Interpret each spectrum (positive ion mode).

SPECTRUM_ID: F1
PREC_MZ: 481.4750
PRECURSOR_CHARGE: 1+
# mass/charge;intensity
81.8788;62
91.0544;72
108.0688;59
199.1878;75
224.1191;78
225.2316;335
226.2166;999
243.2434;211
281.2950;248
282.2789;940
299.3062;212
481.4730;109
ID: C30H61N2O2+; most likely C30H60N2O2 as [M+H]+. No structure assigned. (p = 0.94). RT 583 s.
Possible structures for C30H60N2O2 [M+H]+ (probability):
- CCCCCCCCCCCCCCCC(=O)NCCNC(=O)CCCCCCCCCCC (in silico) 0.18
- something else 0.82
Assigned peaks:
- 91.0544 = C7H7+
- 226.2166 = C14H28NO+
- 243.2434 = C14H31N2O+
- 281.2950 = C18H37N2+
- 282.2789 = C18H36NO+
- 299.3062 = C18H39N2O+
- 481.4730 = C30H61N2O2+ (precursor)

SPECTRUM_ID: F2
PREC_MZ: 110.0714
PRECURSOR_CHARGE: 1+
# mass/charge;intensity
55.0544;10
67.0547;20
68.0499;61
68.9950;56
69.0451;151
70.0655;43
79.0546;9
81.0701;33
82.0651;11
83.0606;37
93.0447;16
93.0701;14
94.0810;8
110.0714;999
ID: Composition C5H8N3+; not identified further. (p = 1.00). RT 681 s.
Assigned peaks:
- 55.0544 = C4H7+
- 68.0499 = C4H6N+
- 69.0451 = C3H5N2+
- 70.0655 = C4H8N+
- 83.0606 = C4H7N2+
- 93.0447 = C5H5N2+
- 110.0714 = C5H8N3+ (precursor)

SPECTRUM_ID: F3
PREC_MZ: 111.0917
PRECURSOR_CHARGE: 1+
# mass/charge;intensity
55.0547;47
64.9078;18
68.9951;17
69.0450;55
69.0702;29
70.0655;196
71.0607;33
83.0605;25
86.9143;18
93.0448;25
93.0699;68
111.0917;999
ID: Composition C6H11N2+; not identified further. (p = 1.00). RT 685 s.
Assigned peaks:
- 55.0547 = C4H7+
- 69.0450 = C3H5N2+
- 69.0702 = C5H9+
- 70.0655 = C4H8N+
- 71.0607 = C3H7N2+
- 83.0605 = C4H7N2+
- 111.0917 = C6H11N2+ (precursor)

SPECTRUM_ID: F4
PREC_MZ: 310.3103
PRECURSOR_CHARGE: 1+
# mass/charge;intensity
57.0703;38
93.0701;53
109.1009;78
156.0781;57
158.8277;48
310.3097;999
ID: Composition C20H40NO+; not identified further. Possibly formed in the source. (p = 0.98). RT 604 s.
Assigned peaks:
- 57.0703 = C4H9+
- 93.0701 = C7H9+
- 109.1009 = C8H13+
- 310.3097 = C20H40NO+ (precursor)

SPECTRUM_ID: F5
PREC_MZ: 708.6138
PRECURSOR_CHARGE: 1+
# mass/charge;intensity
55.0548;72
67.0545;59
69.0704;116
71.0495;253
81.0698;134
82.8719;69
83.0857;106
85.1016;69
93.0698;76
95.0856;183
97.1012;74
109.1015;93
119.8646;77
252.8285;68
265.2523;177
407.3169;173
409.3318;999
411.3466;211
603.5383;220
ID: Composition C43H82NO6+; not identified further. Class: Glycerolipids. (p = 0.99). RT 658 s.
Assigned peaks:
- 55.0548 = C4H7+
- 67.0545 = C5H7+
- 69.0704 = C5H9+
- 71.0495 = C4H7O+
- 81.0698 = C6H9+
- 83.0857 = C6H11+
- 85.1016 = C6H13+
- 93.0698 = C7H9+
- 95.0856 = C7H11+
- 97.1012 = C7H13+
- 109.1015 = C8H13+
- 265.2523 = C18H33O+
- 407.3169 = C25H43O4+
- 409.3318 = C25H45O4+
- 411.3466 = C25H47O4+
- 603.5383 = C42H69NO+•

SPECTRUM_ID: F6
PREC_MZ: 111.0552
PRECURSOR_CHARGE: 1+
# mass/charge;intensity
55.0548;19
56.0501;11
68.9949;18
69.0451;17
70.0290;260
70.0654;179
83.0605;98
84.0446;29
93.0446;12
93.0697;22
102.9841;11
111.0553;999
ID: Composition C5H7N2O+; not identified further. (p = 1.00). RT 708 s.
Assigned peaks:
- 55.0548 = C4H7+
- 56.0501 = C3H6N+
- 69.0451 = C3H5N2+
- 70.0290 = C3H4NO+
- 83.0605 = C4H7N2+
- 84.0446 = C4H6NO+
- 93.0446 = C5H5N2+
- 111.0553 = C5H7N2O+ (precursor)

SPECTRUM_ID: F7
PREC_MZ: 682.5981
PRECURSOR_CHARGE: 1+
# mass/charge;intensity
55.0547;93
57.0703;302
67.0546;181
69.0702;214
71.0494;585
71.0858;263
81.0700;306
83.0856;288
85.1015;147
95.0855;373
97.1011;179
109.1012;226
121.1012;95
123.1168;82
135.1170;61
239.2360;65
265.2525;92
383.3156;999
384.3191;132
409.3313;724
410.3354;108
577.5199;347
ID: C41H80NO6+; most likely C41H76O6 as [M+NH4]+. No structure assigned. (p = 1.00). RT 649 s.
Assigned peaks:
- 55.0547 = C4H7+
- 57.0703 = C4H9+
- 67.0546 = C5H7+
- 69.0702 = C5H9+
- 71.0494 = C4H7O+
- 71.0858 = C5H11+
- 81.0700 = C6H9+
- 83.0856 = C6H11+
- 85.1015 = C6H13+
- 95.0855 = C7H11+
- 97.1011 = C7H13+
- 109.1012 = C8H13+
- 121.1012 = C9H13+
- 123.1168 = C9H15+
- 135.1170 = C10H15+
- 265.2525 = C18H33O+
- 383.3156 = C23H43O4+
- 409.3313 = C25H45O4+
- 577.5199 = C37H69O4+

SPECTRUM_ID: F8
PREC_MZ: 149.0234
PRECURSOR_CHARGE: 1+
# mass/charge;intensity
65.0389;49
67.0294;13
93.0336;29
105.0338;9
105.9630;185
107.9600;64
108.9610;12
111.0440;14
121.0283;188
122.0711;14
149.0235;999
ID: Composition C8H5O3+; not identified further. (p = 0.98). RT 684 s.
Assigned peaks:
- 65.0389 = C5H5+
- 93.0336 = C6H5O+
- 105.0338 = C7H5O+
- 121.0283 = C7H5O2+
- 149.0235 = C8H5O3+ (precursor)

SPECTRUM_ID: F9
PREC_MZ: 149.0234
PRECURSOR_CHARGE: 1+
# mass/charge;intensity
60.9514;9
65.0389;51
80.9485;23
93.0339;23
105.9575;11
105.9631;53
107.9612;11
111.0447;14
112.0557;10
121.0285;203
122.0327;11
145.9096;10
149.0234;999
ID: Composition C8H5O3+; not identified further. (p = 1.00). RT 714 s.
Assigned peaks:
- 65.0389 = C5H5+
- 93.0339 = C6H5O+
- 121.0285 = C7H5O2+
- 149.0234 = C8H5O3+ (precursor)

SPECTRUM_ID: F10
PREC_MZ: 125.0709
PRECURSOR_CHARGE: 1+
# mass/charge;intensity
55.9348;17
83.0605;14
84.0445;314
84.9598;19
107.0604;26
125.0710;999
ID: Composition C6H9N2O+; not identified further. (p = 1.00). RT 708 s.
Assigned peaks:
- 83.0605 = C4H7N2+
- 84.0445 = C4H6NO+
- 107.0604 = C6H7N2+
- 125.0710 = C6H9N2O+ (precursor)

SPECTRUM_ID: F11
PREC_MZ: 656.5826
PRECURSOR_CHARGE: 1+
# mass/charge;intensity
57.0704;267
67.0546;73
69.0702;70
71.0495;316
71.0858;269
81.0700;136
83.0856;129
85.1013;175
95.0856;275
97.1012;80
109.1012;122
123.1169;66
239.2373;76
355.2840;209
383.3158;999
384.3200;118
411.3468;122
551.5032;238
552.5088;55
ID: C39H78NO6+; most likely C39H74O6 as [M+NH4]+. No structure assigned. Class: Glycerolipids. (p = 1.00). RT 646 s.
Assigned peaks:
- 57.0704 = C4H9+
- 67.0546 = C5H7+
- 69.0702 = C5H9+
- 71.0495 = C4H7O+
- 71.0858 = C5H11+
- 81.0700 = C6H9+
- 83.0856 = C6H11+
- 85.1013 = C6H13+
- 95.0856 = C7H11+
- 97.1012 = C7H13+
- 109.1012 = C8H13+
- 123.1169 = C9H15+
- 239.2373 = C16H31O+
- 355.2840 = C21H39O4+
- 383.3158 = C23H43O4+
- 411.3468 = C25H47O4+
- 551.5032 = C35H67O4+

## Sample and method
Species named by the depositors: Bacteria
Instrument: Q Exactive
Run details: strain: JB232
Dataset: Cheese culture extracts 20190516
Keywords: cheese, bacteria, siderophore
